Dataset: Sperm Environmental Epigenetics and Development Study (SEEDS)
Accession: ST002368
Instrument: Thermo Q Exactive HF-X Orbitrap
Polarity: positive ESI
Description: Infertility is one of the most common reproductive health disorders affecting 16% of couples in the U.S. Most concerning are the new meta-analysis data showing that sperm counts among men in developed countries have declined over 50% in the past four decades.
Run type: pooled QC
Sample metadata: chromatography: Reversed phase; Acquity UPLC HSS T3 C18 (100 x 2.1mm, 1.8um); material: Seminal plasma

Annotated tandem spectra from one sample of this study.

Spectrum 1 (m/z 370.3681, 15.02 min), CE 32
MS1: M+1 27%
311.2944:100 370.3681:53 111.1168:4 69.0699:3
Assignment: Likely formula C23H48NO2 ([M]+, ion C23H48NO2+). Likely class: Organonitrogen compounds.
Ranked candidates for C23H48NO2 [M]+: Choline stearate, CCCCCCCCCCCCCCCCCC(=O)OCC[N+](C)(C)C, p=0.62; not listed, p=0.38

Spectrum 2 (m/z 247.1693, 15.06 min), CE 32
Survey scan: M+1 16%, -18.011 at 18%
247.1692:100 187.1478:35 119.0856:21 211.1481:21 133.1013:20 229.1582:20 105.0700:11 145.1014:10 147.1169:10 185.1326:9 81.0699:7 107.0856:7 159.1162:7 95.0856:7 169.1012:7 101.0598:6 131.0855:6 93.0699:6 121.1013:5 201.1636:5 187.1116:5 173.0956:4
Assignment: Fragments: 187.1478 C14H19+, 119.0856 C9H11+. Ion formula C16H23O2+; adduct and structure open.

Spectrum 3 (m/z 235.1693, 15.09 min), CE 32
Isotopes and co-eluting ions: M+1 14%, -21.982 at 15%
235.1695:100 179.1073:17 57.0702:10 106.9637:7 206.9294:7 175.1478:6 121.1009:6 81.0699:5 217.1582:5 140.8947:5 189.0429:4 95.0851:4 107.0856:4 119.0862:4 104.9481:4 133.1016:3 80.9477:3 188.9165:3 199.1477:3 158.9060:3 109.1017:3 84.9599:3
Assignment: Assigned ions: 179.1073 C11H15O2+, 57.0702 C4H9+. Ion formula C15H23O2+; adduct and structure open.

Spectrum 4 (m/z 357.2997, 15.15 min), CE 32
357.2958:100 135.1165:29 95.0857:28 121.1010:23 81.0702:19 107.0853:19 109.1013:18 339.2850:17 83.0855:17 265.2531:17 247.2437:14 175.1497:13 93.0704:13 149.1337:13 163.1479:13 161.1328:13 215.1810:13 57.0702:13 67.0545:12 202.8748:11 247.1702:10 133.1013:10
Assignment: Assigned ions: 135.1165 C10H15+, 95.0857 C7H11+. C21H40O4, [M+H]+: MG 18:1 or an isomer (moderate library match). The chain is known only by its carbons and double bonds. Belongs to monoacylglycerol.

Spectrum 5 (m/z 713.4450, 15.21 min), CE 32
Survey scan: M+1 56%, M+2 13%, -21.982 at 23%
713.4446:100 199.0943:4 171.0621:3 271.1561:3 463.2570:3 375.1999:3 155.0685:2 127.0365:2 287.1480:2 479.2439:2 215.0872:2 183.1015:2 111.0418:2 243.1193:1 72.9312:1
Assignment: Main product ions: 375.1999 C16H32NaO8+, 199.0943 C8H16NaO4+, 171.0621 C6H12NaO4+, 155.0685 C6H12NaO3+. Likely formula C36H66O12 ([M+Na]+, ion C36H66NaO12+).
Ranked candidates for C36H66O12 [M+Na]+: Octoxynol-11, CC(C)(C)CC(C)(C)c1ccc(OCCOCCOCCOCCOCCOCCOCCOCCOCCOCCOCCO)cc1, p=0.51; not listed, p=0.49

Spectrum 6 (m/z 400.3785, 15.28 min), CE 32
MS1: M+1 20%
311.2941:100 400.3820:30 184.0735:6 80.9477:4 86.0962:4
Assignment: Likely formula C24H50NO3 ([M]+, ion C24H50NO3+).
Ranked candidates for C24H50NO3 [M]+: 2-hydroxyethyl-dimethyl-(2-octadecanoyloxyethyl)azanium, CCCCCCCCCCCCCCCCCC(=O)OCC[N+](C)(C)CCO, p=0.49; not listed, p=0.51

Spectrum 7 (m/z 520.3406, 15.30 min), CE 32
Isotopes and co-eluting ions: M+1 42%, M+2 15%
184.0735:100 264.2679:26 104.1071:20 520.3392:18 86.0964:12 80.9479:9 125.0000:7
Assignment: Main product ions: 264.2679 C18H34N+, 184.0735 C5H15NO4P+. [M+H]+ of LPC 18:2, C26H50NO7P (rule-based lipid annotation). Double-bond position and branching are not determined.

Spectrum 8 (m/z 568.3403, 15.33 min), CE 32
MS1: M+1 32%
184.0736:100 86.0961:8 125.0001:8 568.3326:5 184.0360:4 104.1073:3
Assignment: Peaks explained: 184.0736 C5H15NO4P+, 125.0001 C2H6O4P+, 86.0961 C5H12N+. [M+H]+ of LPC 22:6, C30H50NO7P (rule-based lipid annotation).

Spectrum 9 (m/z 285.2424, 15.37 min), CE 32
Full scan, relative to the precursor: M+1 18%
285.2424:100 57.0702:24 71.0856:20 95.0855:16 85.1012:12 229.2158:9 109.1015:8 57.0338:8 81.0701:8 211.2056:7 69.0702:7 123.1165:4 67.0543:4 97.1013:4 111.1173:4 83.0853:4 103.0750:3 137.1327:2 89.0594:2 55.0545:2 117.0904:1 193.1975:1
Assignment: Fragments: 95.0855 C7H11+, 85.1012 C6H13+, 71.0856 C5H11+, 57.0702 C4H9+. Ion formula C17H33O3+; adduct and structure open. Likely class: Glycerolipids.

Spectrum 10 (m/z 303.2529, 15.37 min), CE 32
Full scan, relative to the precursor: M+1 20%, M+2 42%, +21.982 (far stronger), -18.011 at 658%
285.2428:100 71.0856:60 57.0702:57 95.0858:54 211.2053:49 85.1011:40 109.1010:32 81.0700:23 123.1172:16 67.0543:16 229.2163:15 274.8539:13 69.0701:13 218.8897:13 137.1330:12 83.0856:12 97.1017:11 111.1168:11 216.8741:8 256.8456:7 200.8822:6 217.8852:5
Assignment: Fragments: 285.2428 C17H33O3+, 211.2053 C14H27O+, 95.0858 C7H11+, 85.1011 C6H13+, 71.0856 C5H11+, 57.0702 C4H9+. [M+H]+ of MG 14:0, C17H34O4; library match, given at the level the spectrum supports. The spectrum gives chain length, not branching or attachment site.

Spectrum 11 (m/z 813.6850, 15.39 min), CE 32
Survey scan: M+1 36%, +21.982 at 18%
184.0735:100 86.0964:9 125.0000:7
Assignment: Main product ions: 184.0735 C5H15NO4P+, 125.0000 C2H6O4P+, 86.0964 C5H12N+. Level 3: SM 42:2;O2 | C47H93N2O6P | [M+H]+.

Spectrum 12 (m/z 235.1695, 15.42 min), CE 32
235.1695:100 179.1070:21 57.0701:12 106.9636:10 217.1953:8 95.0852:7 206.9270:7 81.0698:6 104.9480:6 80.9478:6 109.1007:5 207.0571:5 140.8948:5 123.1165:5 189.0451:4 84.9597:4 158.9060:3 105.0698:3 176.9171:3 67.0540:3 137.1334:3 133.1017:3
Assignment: Fragments: 179.1070 C11H15O2+, 57.0701 C4H9+. Ion formula C15H23O2+; adduct and structure open.
Ranked candidates for C15H22O2 [M+H]+: 3,5-Ditert-butyl-4-hydroxybenzaldehyde, CC(C)(C)c1cc(C=O)cc(C(C)(C)C)c1O, p=0.10; C=C1CCCC(C)(C)C1C=CC(C)=CC(=O)O, p=0.08; C=CC(C)(O)C=CC1C(C)=CC(=O)CC1(C)C, p=0.04; not listed, p=0.78

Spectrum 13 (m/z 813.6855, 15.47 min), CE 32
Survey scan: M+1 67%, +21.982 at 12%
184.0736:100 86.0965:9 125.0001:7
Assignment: Assigned ions: 184.0736 C5H15NO4P+, 125.0001 C2H6O4P+, 86.0965 C5H12N+. sphingomyelin; SM 42:2;O2; C47H93N2O6P; [M+H]+.

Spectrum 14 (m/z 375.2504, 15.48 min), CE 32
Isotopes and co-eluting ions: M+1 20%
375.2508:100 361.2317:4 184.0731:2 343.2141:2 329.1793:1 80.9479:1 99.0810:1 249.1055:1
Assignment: Unassigned.

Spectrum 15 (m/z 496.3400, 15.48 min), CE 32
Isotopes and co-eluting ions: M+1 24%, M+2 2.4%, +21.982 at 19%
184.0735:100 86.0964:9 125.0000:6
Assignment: Peaks explained: 184.0735 C5H15NO4P+, 125.0000 C2H6O4P+, 86.0964 C5H12N+. Ion formula C24H51NO7P+; adduct and structure open.

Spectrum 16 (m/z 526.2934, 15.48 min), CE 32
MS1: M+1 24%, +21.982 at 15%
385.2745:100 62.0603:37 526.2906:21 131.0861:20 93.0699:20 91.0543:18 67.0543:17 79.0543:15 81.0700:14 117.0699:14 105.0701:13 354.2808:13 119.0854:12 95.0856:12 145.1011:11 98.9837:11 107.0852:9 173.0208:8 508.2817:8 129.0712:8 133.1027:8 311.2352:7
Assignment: Fragments: 385.2745 C25H37O3+, 131.0861 C10H11+, 93.0699 C7H9+, 91.0543 C7H7+, 67.0543 C5H7+, 62.0603 C2H8NO+. Ion formula C27H45NO7P+; adduct and structure open.

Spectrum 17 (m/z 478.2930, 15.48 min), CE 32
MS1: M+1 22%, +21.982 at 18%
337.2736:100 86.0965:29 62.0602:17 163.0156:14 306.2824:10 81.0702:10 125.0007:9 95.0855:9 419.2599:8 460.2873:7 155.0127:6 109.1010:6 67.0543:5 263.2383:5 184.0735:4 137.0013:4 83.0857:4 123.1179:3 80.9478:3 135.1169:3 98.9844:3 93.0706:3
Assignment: Fragments: 337.2736 C21H37O3+, 163.0156 C5H8O4P+, 62.0602 C2H8NO+. Level 3: LPE 18:2 | C23H44NO7P | [M+H]+.

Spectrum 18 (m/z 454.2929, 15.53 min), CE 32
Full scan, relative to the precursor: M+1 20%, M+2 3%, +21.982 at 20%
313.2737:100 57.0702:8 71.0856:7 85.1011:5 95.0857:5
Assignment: Peaks explained: 313.2737 C19H37O3+, 57.0702 C4H9+. Fragments are those of a lysophosphatidylethanolamine. Mass fits LPE 16:0, C21H44NO7P, as [M+H]+. Branching and the place of the chain on the backbone are not determined.

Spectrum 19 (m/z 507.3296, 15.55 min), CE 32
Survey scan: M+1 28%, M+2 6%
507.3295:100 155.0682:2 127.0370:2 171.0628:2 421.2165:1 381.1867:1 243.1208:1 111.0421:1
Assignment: Fragment formulas: 243.1208 C10H20NaO5+, 171.0628 C6H12NaO4+, 155.0682 C6H12NaO3+, 127.0370 C4H8NaO3+. Likely formula C27H48O7 ([M+Na]+, ion C27H48NaO7+). Likely class: Benzene and substituted derivatives.
Ranked candidates for C27H48O7 [M+Na]+: CCCCCCC(C)(C)c1ccc(OCCOCCOCCOCCOCCOCCO)cc1, p=0.48; CCC(C)(C)CC(C)(C)c1ccc(OCCOCCOCCOCCOCCOCCO)cc1 (in silico), p=0.03; not listed, p=0.49

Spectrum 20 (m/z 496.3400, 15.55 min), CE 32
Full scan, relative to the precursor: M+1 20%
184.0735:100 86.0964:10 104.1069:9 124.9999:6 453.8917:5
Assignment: Main product ions: 184.0735 C5H15NO4P+, 86.0964 C5H12N+. Fragments are those of a lysophosphatidylcholine. Mass fits LPC 16:0, C24H50NO7P, as [M+H]+.
